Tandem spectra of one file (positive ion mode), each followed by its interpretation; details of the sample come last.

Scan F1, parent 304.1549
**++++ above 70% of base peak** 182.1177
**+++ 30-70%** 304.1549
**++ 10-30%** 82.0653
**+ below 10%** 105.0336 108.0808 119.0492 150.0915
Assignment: Level 2: Cocaine | C17H21NO4 | [M+H]+ | COC(=O)C1C(OC(=O)c2ccccc2)CC2CCC1N2C Regioisomers cannot be ruled out by MS2. Compound class: Benzene and substituted derivatives. It comes off at 5.2 min.
Peaks: 82.0653 C5H8N+ | 105.0336 C7H5O+ benzoyl | 108.0808 C7H10N+ | 119.0492 C8H7O+ | 150.0915 C9H12NO+ | 182.1177 C10H16NO2+ from *C1CC2CCC(C1C(=O)OC)N2C | 304.1549 precursor

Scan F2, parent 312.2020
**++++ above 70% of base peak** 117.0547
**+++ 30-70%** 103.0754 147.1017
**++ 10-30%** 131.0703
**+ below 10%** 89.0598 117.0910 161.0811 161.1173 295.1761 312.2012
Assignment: Likely formula C13H26O7 ([M+NH4]+, ion C13H30NO7+). Likely class: Carboxylic acids and derivatives. It comes off at 4.9 min.
Peaks: 103.0754 C5H11O2+ | 117.0547 C5H9O3+ | 117.0910 C6H13O2+ | 131.0703 C6H11O3+ | 147.1017 C7H15O3+ | 312.2012 precursor
Candidates for C13H26O7 [M+NH4]+, with the chance of each: COCCOCCOCCOCCOCCC(=O)OC, p=0.48 | COCCOCCOCCOCCOCCOCC=O, p=0.04 | something else, p=0.48

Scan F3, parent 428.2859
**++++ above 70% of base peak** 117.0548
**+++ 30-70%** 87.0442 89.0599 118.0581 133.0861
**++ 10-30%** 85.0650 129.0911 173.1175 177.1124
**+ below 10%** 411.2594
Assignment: Likely formula C19H38O9 ([M+NH4]+, ion C19H42NO9+). It comes off at 5.2 min.
Peaks: 85.0650 C5H9O+ | 87.0442 C4H7O2+ | 89.0599 C4H9O2+ | 117.0548 C5H9O3+ | 129.0911 C7H13O2+ | 173.1175 C9H17O3+ | 177.1124 C8H17O4+ | 411.2594 C19H39O9+ (NH3 lost)
Candidates for C19H38O9 [M+NH4]+, with the chance of each: C=CCOCCOCCOCCOCCOCCOCCOCCOCCO, p=0.19 | something else, p=0.81

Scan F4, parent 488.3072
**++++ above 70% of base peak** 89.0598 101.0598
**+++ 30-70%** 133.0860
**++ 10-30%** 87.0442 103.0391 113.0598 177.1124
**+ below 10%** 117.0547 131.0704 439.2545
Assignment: Likely formula C21H42O11 ([M+NH4]+, ion C21H46NO11+). It comes off at 5.3 min.
Peaks: 87.0442 C4H7O2+ | 89.0598 C4H9O2+ | 101.0598 C5H9O2+ | 103.0391 C4H7O3+ | 113.0598 C6H9O2+ | 117.0547 C5H9O3+ | 131.0704 C6H11O3+ | 177.1124 C8H17O4+ | 439.2545 C20H39O10+ (CH7NO lost)

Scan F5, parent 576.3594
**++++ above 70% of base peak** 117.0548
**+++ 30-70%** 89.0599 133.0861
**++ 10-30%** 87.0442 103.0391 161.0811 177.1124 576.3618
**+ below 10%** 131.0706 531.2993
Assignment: Likely formula C25H50O13 ([M+NH4]+, ion C25H54NO13+). Likely class: Carboxylic acids and derivatives. It comes off at 5.0 min.
Peaks: 87.0442 C4H7O2+ | 89.0599 C4H9O2+ | 103.0391 C4H7O3+ | 117.0548 C5H9O3+ | 161.0811 C7H13O4+ | 177.1124 C8H17O4+ | 576.3618 precursor
Candidates for C25H50O13 [M+NH4]+, with the chance of each: CCOCCOCCOCCOCCOCCOCCOCCOCCOCCOCCOCC(=O)OC, p=0.29 | CCOC(=O)CCOCCOCCOCCOCCOCCOCCOCCOCCOCCOCCO, p=0.06 | something else, p=0.65

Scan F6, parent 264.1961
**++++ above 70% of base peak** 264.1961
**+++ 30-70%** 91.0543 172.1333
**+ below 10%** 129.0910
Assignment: The ion is C16H26NO2+. It comes off at 4.9 min.
Peaks: 91.0543 C7H7+ | 129.0910 C7H13O2+ | 172.1333 C9H18NO2+ (C7H8 lost) | 264.1961 precursor

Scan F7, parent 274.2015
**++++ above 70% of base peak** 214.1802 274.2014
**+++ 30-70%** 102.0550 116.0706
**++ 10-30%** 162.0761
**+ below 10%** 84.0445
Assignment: The ion is C14H28NO4+. Likely class: Carboxylic acids and derivatives. It comes off at 5.3 min.
Peaks: 84.0445 C4H6NO+ | 102.0550 C4H8NO2+ | 116.0706 C5H10NO2+ | 162.0761 C6H12NO4+ | 214.1802 C12H24NO2+ (C2H4O2 lost) | 274.2014 precursor

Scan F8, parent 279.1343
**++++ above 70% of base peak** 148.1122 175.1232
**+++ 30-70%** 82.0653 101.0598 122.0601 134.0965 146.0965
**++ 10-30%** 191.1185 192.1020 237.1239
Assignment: The ion is C14H19N2O4+. Another ion of the same compound would help confirm this. It comes off at 5.3 min.
Peaks: 82.0653 C5H8N+ | 101.0598 C5H9O2+ | 122.0601 C7H8NO+ | 134.0965 C9H12N+ | 146.0965 C10H12N+ | 148.1122 C10H14N+ | 175.1232 C11H15N2+ | 191.1185 C11H15N2O+ (C3H4O3 lost) | 192.1020 C11H14NO2+ (C3H5NO2 lost) | 237.1239 C12H17N2O3+ (C2H2O lost)

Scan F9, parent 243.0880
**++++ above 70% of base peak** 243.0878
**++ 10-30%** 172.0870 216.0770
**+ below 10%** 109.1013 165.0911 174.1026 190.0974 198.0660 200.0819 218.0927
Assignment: Level 3: C12H10N4O2 | [M+H]+ | lumichrome or isomer | Cc1cc2nc3nc(O)nc(O)c3nc2cc1C. It comes off at 5.3 min.
Peaks: 172.0870 C10H10N3+ (C2HNO2 lost) | 198.0660 C11H8N3O+ (CH3NO lost) | 200.0819 C11H10N3O+ (HNCO lost) | 216.0770 C11H10N3O2+ (HCN lost) | 243.0878 precursor

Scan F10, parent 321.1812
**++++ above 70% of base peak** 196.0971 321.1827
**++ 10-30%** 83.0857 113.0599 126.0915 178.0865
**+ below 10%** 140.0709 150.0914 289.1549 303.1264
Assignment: Ion formula probably C17H25N2O4+. It comes off at 5.0 min.
Peaks: 83.0857 C6H11+ | 113.0599 C6H9O2+ | 126.0915 C7H12NO+ | 140.0709 C7H10NO2+ | 178.0865 C10H12NO2+ | 196.0971 C10H14NO3+ | 289.1549 C16H21N2O3+ (CH4O lost) | 321.1827 precursor

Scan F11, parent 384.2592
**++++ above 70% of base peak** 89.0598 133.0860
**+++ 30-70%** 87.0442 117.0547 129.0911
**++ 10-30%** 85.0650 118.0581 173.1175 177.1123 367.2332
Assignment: Likely formula C17H34O8 ([M+NH4]+, ion C17H38NO8+). Likely class: Organooxygen compounds. It comes off at 5.0 min.
Peaks: 85.0650 C5H9O+ | 87.0442 C4H7O2+ | 89.0598 C4H9O2+ | 117.0547 C5H9O3+ | 129.0911 C7H13O2+ | 173.1175 C9H17O3+ | 177.1123 C8H17O4+ | 367.2332 C17H35O8+ (NH3 lost)
Candidates for C17H34O8 [M+NH4]+, with the chance of each: C=CCOCCOCCOCCOCCOCCOCCOCCO, p=0.48 | C=C(C)OCCOCCOCCOCCOCCOCCOCCO, p=0.07 | something else, p=0.45

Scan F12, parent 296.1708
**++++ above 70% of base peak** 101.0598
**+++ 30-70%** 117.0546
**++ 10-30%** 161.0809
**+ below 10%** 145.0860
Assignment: The ion is C12H26NO7+. It comes off at 5.3 min.
Peaks: 101.0598 C5H9O2+ | 117.0546 C5H9O3+ | 161.0809 C7H13O4+

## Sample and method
Source given for the study: environmental samples
Mass spectrometer: Q Exactive
Study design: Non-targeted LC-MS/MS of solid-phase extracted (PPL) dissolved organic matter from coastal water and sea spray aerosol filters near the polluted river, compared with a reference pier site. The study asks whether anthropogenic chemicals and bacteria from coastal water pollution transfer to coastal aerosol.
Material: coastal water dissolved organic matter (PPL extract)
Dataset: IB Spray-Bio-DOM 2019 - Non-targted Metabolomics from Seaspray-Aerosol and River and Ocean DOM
